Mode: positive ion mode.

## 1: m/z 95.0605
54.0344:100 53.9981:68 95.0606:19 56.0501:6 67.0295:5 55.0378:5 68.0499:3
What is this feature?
Ion formula C5H7N2+; adduct and structure open. (p = 1.00). Observed at 454 s.
Fragment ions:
- 54.0344 = C3H4N+
- 56.0501 = C3H6N+
- 67.0295 = C3H3N2+
- 95.0606 = precursor

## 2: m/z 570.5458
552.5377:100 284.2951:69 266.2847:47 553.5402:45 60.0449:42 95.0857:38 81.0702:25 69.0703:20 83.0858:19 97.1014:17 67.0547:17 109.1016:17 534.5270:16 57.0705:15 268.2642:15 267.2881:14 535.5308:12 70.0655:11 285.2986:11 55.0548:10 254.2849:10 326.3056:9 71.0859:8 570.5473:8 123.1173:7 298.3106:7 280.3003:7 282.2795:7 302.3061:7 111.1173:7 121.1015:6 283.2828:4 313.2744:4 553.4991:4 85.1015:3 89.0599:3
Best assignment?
Lipid Cer 35:0;O3 (C35H71NO4, [M+H]+); chains and positions are not fixed. (p = 0.95). Observed at 457 s.
Fragment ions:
- 55.0548 = C4H7+
- 57.0705 = C4H9+
- 60.0449 = C2H6NO+
- 67.0547 = C5H7+
- 69.0703 = C5H9+
- 70.0655 = C4H8N+
- 71.0859 = C5H11+
- 81.0702 = C6H9+
- 83.0858 = C6H11+
- 95.0857 = C7H11+
- 97.1014 = C7H13+
- 109.1016 = C8H13+
- 111.1173 = C8H15+
- 121.1015 = C9H13+
- 123.1173 = C9H15+
- 254.2849 = C17H36N+
- 266.2847 = C18H36N+
- 268.2642 = C17H34NO+
- 280.3003 = C19H38N+
- 282.2795 = C18H36NO+
- 284.2951 = C18H38NO+
- 298.3106 = C19H40NO+
- 302.3061 = C18H40NO2+
- 326.3056 = C20H40NO2+
- 534.5270 = C35H68NO2+
- 552.5377 = C35H70NO3+
- 570.5473 = precursor

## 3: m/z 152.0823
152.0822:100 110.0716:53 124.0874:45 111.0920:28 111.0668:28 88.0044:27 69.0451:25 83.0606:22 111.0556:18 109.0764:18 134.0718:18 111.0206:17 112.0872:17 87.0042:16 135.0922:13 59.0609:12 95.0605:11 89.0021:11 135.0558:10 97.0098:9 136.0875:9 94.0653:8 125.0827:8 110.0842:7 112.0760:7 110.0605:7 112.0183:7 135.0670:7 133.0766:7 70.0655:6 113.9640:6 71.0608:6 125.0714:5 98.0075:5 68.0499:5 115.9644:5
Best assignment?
Ion formula C7H10N3O+; adduct and structure open. (p = 0.99). Observed at 461 s.
Fragment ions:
- 59.0609 = C2H7N2+
- 68.0499 = C4H6N+
- 69.0451 = C3H5N2+
- 70.0655 = C4H8N+
- 71.0608 = C3H7N2+
- 83.0606 = C4H7N2+
- 94.0653 = C6H8N+
- 95.0605 = C5H7N2+
- 109.0764 = C6H9N2+
- 110.0605 = C6H8NO+
- 110.0716 = C5H8N3+
- 111.0556 = C5H7N2O+
- 112.0760 = C6H10NO+
- 124.0874 = C6H10N3+
- 125.0714 = C6H9N2O+
- 134.0718 = C7H8N3+
- 135.0558 = C7H7N2O+
- 152.0822 = precursor

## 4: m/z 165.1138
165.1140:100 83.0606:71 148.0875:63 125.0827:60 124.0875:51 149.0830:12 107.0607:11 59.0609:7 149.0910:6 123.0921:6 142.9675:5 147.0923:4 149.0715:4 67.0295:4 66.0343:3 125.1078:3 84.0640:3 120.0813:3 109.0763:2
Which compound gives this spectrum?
Ion formula C8H13N4+; adduct and structure open. (p = 1.00). Observed at 462 s.
Fragment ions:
- 59.0609 = C2H7N2+
- 66.0343 = C4H4N+
- 67.0295 = C3H3N2+
- 83.0606 = C4H7N2+
- 107.0607 = C6H7N2+
- 123.0921 = C7H11N2+
- 124.0875 = C6H10N3+
- 125.0827 = C5H9N4+
- 125.1078 = C7H13N2+
- 148.0875 = C8H10N3+
- 149.0830 = C7H9N4+
- 165.1140 = precursor

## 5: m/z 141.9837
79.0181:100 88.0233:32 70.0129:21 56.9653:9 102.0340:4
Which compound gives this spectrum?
No confident match or formula. Observed at 475 s.

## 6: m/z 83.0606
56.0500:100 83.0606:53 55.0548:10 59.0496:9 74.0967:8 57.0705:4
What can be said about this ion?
Likely formula C4H6N2 ([M+H]+, ion C4H7N2+). (p = 0.95). Observed at 477 s.
Fragment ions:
- 56.0500 = C3H6N+
- 83.0606 = precursor
Ranked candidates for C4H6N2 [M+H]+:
- Fomepizole, Cc1cn[nH]c1 0.29
- 4-methylimidazole, Cc1cnc[nH]1 0.06
- not listed 0.65

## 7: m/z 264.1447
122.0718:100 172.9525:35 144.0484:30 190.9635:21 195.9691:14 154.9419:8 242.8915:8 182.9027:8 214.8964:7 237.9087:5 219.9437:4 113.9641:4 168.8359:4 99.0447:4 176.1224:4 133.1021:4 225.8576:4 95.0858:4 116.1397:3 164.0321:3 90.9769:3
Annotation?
No annotation. Observed at 482 s.

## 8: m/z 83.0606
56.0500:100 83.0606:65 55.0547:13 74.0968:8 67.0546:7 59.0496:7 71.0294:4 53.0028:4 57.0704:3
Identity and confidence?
Likely formula C4H6N2 ([M+H]+, ion C4H7N2+). (p = 0.97). Observed at 488 s.
Fragment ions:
- 56.0500 = C3H6N+
- 83.0606 = precursor
Ranked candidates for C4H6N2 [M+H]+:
- Fomepizole, Cc1cn[nH]c1 0.30
- 4-methylimidazole, Cc1cnc[nH]1 0.06
- not listed 0.64

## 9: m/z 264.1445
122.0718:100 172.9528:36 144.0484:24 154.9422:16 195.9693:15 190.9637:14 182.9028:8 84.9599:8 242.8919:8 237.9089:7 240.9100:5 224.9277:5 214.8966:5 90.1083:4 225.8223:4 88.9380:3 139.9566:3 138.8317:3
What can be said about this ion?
Unassigned. Observed at 492 s.

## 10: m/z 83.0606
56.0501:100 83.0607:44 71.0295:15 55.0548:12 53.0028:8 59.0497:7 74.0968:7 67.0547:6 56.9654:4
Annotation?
Likely formula C4H6N2 ([M+H]+, ion C4H7N2+). (p = 0.97). Observed at 498 s.
Fragment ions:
- 56.0501 = C3H6N+
- 83.0607 = precursor
Ranked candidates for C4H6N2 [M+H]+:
- Fomepizole, Cc1cn[nH]c1 0.30
- 4-methylimidazole, Cc1cnc[nH]1 0.06
- not listed 0.64

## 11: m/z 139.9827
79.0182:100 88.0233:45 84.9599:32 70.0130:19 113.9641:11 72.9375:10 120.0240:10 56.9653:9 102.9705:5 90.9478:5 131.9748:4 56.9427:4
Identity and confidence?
No annotation. Observed at 501 s.

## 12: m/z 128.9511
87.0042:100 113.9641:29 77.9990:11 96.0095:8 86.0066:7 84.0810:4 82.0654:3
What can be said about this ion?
Unassigned. Observed at 503 s.

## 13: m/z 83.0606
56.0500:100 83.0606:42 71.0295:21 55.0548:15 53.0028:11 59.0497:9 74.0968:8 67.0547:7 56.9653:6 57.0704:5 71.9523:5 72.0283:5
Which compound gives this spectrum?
Likely formula C4H6N2 ([M+H]+, ion C4H7N2+). (p = 0.97). Observed at 508 s.
Fragment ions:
- 56.0500 = C3H6N+
- 83.0606 = precursor
Ranked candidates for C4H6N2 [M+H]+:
- Fomepizole, Cc1cn[nH]c1 0.30
- 4-methylimidazole, Cc1cnc[nH]1 0.06
- not listed 0.64

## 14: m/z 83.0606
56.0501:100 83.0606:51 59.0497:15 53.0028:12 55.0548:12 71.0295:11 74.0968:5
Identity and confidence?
Likely formula C4H6N2 ([M+H]+, ion C4H7N2+). (p = 0.96). Observed at 519 s.
Fragment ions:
- 56.0501 = C3H6N+
- 83.0606 = precursor
Ranked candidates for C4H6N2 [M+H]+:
- Fomepizole, Cc1cn[nH]c1 0.29
- 4-methylimidazole, Cc1cnc[nH]1 0.06
- not listed 0.65

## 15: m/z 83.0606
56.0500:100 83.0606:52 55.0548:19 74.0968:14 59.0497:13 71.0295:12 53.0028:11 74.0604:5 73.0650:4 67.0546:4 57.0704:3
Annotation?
Likely formula C4H6N2 ([M+H]+, ion C4H7N2+). (p = 0.96). Observed at 529 s.
Fragment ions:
- 56.0500 = C3H6N+
- 83.0606 = precursor
Ranked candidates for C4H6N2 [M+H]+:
- Fomepizole, Cc1cn[nH]c1 0.29
- 4-methylimidazole, Cc1cnc[nH]1 0.06
- not listed 0.65

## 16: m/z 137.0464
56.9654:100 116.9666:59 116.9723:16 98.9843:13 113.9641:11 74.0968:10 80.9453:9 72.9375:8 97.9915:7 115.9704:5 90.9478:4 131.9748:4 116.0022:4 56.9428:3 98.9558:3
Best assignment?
Unassigned. Observed at 530 s.

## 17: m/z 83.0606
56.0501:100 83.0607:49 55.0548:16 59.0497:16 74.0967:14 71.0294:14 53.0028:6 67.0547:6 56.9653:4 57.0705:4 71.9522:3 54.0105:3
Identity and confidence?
Likely formula C4H6N2 ([M+H]+, ion C4H7N2+). (p = 0.97). Observed at 539 s.
Fragment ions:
- 56.0501 = C3H6N+
- 83.0607 = precursor
Ranked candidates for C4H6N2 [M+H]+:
- Fomepizole, Cc1cn[nH]c1 0.30
- 4-methylimidazole, Cc1cnc[nH]1 0.06
- not listed 0.64

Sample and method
Source: Mus musculus
Instrument: Q-Exactive
Material: feces
Genotype: Apoe knockout
Title: ApoEKO IHC mousegut
